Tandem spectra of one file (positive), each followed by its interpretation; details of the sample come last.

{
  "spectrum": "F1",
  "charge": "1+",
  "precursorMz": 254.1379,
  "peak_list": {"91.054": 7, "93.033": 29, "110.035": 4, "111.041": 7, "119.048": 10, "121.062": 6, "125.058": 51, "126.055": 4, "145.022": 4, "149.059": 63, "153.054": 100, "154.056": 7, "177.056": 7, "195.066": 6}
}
Composition C13H20NO4+; not identified further. Observed at 0.5 min.
Peak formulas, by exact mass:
  m/z 91.054 C7H7+
  m/z 93.033 C6H5O+
  m/z 119.048 C8H7O+
  m/z 125.058 C7H9O2+
  m/z 149.059 C9H9O2+
  m/z 153.054 C8H9O3+

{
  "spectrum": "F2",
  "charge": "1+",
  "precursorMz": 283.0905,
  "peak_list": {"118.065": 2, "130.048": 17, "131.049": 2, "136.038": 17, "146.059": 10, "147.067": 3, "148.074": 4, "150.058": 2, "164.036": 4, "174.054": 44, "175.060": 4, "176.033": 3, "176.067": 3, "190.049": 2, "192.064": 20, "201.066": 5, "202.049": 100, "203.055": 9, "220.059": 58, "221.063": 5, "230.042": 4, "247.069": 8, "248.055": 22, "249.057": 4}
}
Ion C12H15N2O6+, likely [M+H]+ of C12H14N2O6; structure open. Observed at 0.7 min.
Structure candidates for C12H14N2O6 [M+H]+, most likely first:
  NC(=O)CCC(Nc1c(O)cccc1C(=O)O)C(=O)O (in silico), p=20%
  Nc1ccc(O)c(C(=O)O)c1C(=O)CCC(N)C(=O)O, p=3%
  other, p=77%
Peak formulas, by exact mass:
  m/z 136.038 C7H6NO2+
  m/z 146.059 C9H8NO+
  m/z 148.074 C9H10NO+
  m/z 174.054 C10H8NO2+
  m/z 192.064 C10H10NO3+ loss of C2H5NO3
  m/z 201.066 C11H9N2O2+ loss of CH6O4
  m/z 202.049 C11H8NO3+ loss of CH7NO3
  m/z 220.059 C11H10NO4+ loss of CH5NO2
  m/z 247.069 C12H11N2O4+ loss of 2 H2O
  m/z 248.055 C12H10NO5+ loss of H2O + NH3

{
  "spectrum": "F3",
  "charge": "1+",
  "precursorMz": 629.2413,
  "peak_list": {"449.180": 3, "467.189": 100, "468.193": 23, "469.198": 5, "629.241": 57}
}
Ion C27H42NaO15+, likely [M+Na]+ of C27H42O15; structure open. Observed at 0.8 min.

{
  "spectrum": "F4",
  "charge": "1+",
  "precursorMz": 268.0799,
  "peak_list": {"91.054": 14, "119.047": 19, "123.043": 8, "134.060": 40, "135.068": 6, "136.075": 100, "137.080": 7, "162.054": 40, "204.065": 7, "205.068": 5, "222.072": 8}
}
Ion C12H14NO6+, likely [M+H]+ of C12H13NO6; structure open. Observed at 1.1 min.
Structure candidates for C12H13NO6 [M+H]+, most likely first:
  O=C(O)CC(=O)NC(Cc1ccc(O)cc1)C(=O)O (in silico), p=16%
  other, p=84%
Peak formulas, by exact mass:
  m/z 91.054 C7H7+
  m/z 123.043 C7H7O2+
  m/z 134.060 C8H8NO+
  m/z 136.075 C8H10NO+
  m/z 162.054 C9H8NO2+
  m/z 204.065 C11H10NO3+ loss of CH2O2 + H2O

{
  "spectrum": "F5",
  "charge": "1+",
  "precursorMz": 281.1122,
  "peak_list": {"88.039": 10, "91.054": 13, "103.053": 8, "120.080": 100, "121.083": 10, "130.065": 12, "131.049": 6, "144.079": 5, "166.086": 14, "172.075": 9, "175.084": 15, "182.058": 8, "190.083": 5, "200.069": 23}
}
Neutral formula C13H16N2O5 ([M+H]+); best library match Asp-Phe, SMILES NC(CC(=O)O)C(=O)NC(Cc1ccccc1)C(=O)O. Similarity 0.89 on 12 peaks. Observed at 1.2 min.
Peak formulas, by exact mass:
  m/z 88.039 C3H6NO2+
  m/z 91.054 C7H7+ benzyl/tropylium
  m/z 103.053 C8H7+
  m/z 120.080 C8H10N+ phenylalanine immonium
  m/z 130.065 C9H8N+
  m/z 131.049 C9H7O+
  m/z 144.079 C10H10N+
  m/z 166.086 C9H12NO2+ (*NC(Cc1ccccc1)C(=O)O)
  m/z 172.075 C11H10NO+
  m/z 182.058 C12H8NO+ loss of CH9NO4
  m/z 200.069 C12H10NO2+ loss of CH7NO3

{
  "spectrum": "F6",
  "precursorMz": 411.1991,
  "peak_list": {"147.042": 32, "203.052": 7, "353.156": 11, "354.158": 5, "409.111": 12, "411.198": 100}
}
Not annotated. Observed at 2.8 min.

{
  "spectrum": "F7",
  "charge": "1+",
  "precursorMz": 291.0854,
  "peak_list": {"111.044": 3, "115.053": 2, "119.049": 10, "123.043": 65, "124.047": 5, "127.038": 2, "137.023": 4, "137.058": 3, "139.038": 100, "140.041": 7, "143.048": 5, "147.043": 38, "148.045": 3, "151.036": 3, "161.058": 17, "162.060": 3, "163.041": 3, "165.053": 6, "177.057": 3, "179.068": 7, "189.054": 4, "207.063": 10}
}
[M+H]+, C15H14O6, c1c(C2Oc3cc(O)cc(O)c3CC2O)ccc(O)c1O, epicatechin [level 2] The spectrum does not separate it from 3`,4,4`,5,7-Pentahydroxyflavan (Oc1cc(O)c2c(c1)OC(c1ccc(O)c(O)c1)CC2O). Observed at 3.1 min.
Peak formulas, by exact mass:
  m/z 111.044 C6H7O2+
  m/z 115.053 C9H7+
  m/z 119.049 C8H7O+
  m/z 123.043 C7H7O2+
  m/z 127.038 C6H7O3+
  m/z 137.023 C7H5O3+
  m/z 139.038 C7H7O3+
  m/z 143.048 C10H7O+
  m/z 147.043 C9H7O2+
  m/z 161.058 C10H9O2+
  m/z 165.053 C9H9O3+
  m/z 179.068 C10H11O3+
  m/z 189.054 C11H9O3+
  m/z 207.063 C11H11O4+ loss of C4H4O2

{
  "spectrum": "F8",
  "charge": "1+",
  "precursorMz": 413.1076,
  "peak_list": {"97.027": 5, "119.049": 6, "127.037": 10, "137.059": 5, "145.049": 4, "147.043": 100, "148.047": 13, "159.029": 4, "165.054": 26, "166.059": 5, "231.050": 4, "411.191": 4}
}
Ion C18H21O11+, likely [M+H]+ of C18H20O11; structure open. Observed at 3.5 min.
Structure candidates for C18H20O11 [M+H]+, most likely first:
  O=C(O)CC(=O)OCC1OC(OC(=O)C=Cc2ccc(O)cc2)C(O)C(O)C1O (in silico), p=12%
  O=C(O)C=Cc1ccc(OC2OC(COC(=O)CC(=O)O)C(O)C(O)C2O)cc1 (in silico), p=5%
  other, p=83%
Peak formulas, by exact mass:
  m/z 119.049 C8H7O+
  m/z 127.037 C6H7O3+
  m/z 137.059 C8H9O2+
  m/z 145.049 C6H9O4+
  m/z 147.043 C9H7O2+
  m/z 165.054 C9H9O3+
  m/z 231.050 C9H11O7+

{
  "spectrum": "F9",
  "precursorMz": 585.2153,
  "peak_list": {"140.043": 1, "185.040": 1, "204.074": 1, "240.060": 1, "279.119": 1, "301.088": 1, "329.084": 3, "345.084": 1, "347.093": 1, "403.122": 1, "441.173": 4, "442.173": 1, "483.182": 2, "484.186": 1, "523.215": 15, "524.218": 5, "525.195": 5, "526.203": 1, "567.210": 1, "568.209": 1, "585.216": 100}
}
Not annotated. Observed at 3.6 min.

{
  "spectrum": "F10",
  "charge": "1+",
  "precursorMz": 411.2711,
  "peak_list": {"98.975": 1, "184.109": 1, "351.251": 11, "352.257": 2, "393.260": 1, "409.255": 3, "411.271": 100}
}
Ion C21H40NaO6+, likely [M+Na]+ of C21H40O6; structure open. Observed at 4.9 min.
Peak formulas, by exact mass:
  m/z 393.260 C21H38NaO5+ loss of H2O
  m/z 411.271 C21H40NaO6+ (precursor)

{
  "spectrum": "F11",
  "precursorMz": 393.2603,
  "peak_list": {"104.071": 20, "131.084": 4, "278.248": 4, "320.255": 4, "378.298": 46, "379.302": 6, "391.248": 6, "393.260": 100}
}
Unassigned. Observed at 5.2 min.

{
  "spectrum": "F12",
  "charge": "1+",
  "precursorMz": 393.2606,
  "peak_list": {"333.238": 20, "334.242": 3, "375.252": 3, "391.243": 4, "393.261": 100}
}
Ion C21H38NaO5+, likely [M+Na]+ of C21H38O5; structure open. Class: Fatty Acyls. Observed at 5.7 min.
Structure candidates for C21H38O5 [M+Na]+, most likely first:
  [(2R,4R)-2-acetyloxy-1-hydroxyheptadec-16-en-4-yl] acetate, C=CCCCCCCCCCCCC(CC(CO)OC(C)=O)OC(C)=O, p=9%
  1,4r-diacetoxy-2r-hydroxy-n-heptadeca-16-ene, C=CCCCCCCCCCCCC(CC(O)COC(C)=O)OC(C)=O, p=4%
  8-acetyl-13-acetyloxyheptadecanoic acid, CCCCC(CCCCC(CCCCCCC(=O)O)C(C)=O)OC(C)=O, p=3%
  other, p=84%
Peak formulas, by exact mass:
  m/z 333.238 C19H34NaO3+ loss of C2H4O2
  m/z 393.261 C21H38NaO5+ (precursor)

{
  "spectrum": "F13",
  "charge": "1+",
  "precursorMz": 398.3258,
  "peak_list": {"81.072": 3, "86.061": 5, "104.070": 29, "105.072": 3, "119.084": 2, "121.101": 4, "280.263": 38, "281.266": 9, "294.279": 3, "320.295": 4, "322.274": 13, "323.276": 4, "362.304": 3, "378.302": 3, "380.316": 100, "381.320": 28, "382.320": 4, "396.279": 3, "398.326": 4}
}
Ion formula probably C23H44NO4+. Observed at 6.0 min.
Peak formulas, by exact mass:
  m/z 86.061 C4H8NO+
  m/z 104.070 C4H10NO2+
  m/z 280.263 C18H34NO+
  m/z 322.274 C20H36NO2+ loss of C3H8O2
  m/z 380.316 C23H42NO3+ loss of H2O
  m/z 398.326 C23H44NO4+ (precursor)

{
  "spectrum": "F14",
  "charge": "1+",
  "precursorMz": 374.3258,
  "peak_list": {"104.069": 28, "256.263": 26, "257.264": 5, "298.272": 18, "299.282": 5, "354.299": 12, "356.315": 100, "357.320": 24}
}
Ion C21H44NO4+, likely [M+H]+ of C21H43NO4; structure open. Observed at 6.0 min.
Structure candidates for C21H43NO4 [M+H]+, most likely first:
  CCCCCCCCCCCCCCCCC(=O)NC(CO)(CO)CO, p=24%
  N-[(2S,3S,4R)-1,3,4-trihydroxypentan-2-yl]hexadecanamide, CCCCCCCCCCCCCCCC(=O)NC(CO)C(O)C(C)O, p=3%
  other, p=73%
Peak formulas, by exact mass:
  m/z 104.069 C4H10NO2+
  m/z 256.263 C16H34NO+
  m/z 298.272 C18H36NO2+ loss of C3H8O2
  m/z 356.315 C21H42NO3+ loss of H2O

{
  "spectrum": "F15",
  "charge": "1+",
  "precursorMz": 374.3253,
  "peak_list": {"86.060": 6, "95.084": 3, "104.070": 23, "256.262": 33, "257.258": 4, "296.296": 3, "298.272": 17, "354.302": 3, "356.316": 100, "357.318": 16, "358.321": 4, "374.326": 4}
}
Ion C21H44NO4+, likely [M+H]+ of C21H43NO4; structure open. Observed at 6.0 min.
Structure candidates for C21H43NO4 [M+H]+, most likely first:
  CCCCCCCCCCCCCCCCC(=O)NC(CO)(CO)CO, p=24%
  N-[(2S,3S,4R)-1,3,4-trihydroxypentan-2-yl]hexadecanamide, CCCCCCCCCCCCCCCC(=O)NC(CO)C(O)C(C)O, p=3%
  other, p=73%
Peak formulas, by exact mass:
  m/z 86.060 C4H8NO+
  m/z 104.070 C4H10NO2+
  m/z 256.262 C16H34NO+
  m/z 298.272 C18H36NO2+ loss of C3H8O2
  m/z 356.316 C21H42NO3+ loss of H2O
  m/z 374.326 C21H44NO4+ (precursor)

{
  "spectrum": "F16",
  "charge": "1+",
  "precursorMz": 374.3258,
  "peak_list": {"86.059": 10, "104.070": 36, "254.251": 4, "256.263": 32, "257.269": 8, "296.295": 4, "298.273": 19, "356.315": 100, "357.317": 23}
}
Ion C21H44NO4+, likely [M+H]+ of C21H43NO4; structure open. Observed at 6.1 min.
Structure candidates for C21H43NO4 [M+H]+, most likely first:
  CCCCCCCCCCCCCCCCC(=O)NC(CO)(CO)CO, p=24%
  N-[(2S,3S,4R)-1,3,4-trihydroxypentan-2-yl]hexadecanamide, CCCCCCCCCCCCCCCC(=O)NC(CO)C(O)C(C)O, p=3%
  other, p=73%
Peak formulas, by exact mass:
  m/z 86.059 C4H8NO+
  m/z 104.070 C4H10NO2+
  m/z 256.263 C16H34NO+
  m/z 298.273 C18H36NO2+ loss of C3H8O2
  m/z 356.315 C21H42NO3+ loss of H2O

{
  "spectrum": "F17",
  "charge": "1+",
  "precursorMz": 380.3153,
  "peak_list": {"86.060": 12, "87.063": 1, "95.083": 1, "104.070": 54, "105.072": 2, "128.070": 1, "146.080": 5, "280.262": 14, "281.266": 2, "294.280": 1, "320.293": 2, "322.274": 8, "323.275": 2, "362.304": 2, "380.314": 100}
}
Composition C23H42NO3+; not identified further. Observed at 6.2 min.
Peak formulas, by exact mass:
  m/z 86.060 C4H8NO+
  m/z 104.070 C4H10NO2+
  m/z 146.080 C6H12NO3+
  m/z 280.262 C18H34NO+
  m/z 322.274 C20H36NO2+ loss of C3H6O
  m/z 380.314 C23H42NO3+ (precursor)

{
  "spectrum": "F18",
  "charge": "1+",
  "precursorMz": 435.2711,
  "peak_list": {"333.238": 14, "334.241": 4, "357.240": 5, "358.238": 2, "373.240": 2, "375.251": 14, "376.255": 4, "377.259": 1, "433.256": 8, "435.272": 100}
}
Ion C23H40NaO6+, likely [M+Na]+ of C23H40O6; structure open. Observed at 6.2 min.
Peak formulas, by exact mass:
  m/z 333.238 C19H34NaO3+
  m/z 435.272 C23H40NaO6+ (precursor)

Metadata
Source given for the study: food metagenome
Instrument: maXis
Preparation in this study: Standard ethanol extraction of food; C18 reversed-phase UHPLC, Bruker maXis Impact QTOF, positive polarity LC-MS/MS.
Sample metadata: extract: ethanol; method: C18 UHPLC, positive mode, maXis Impact; material: Avocado_raw
Study: GFOP - Food - plate26 fruit/veg mixed
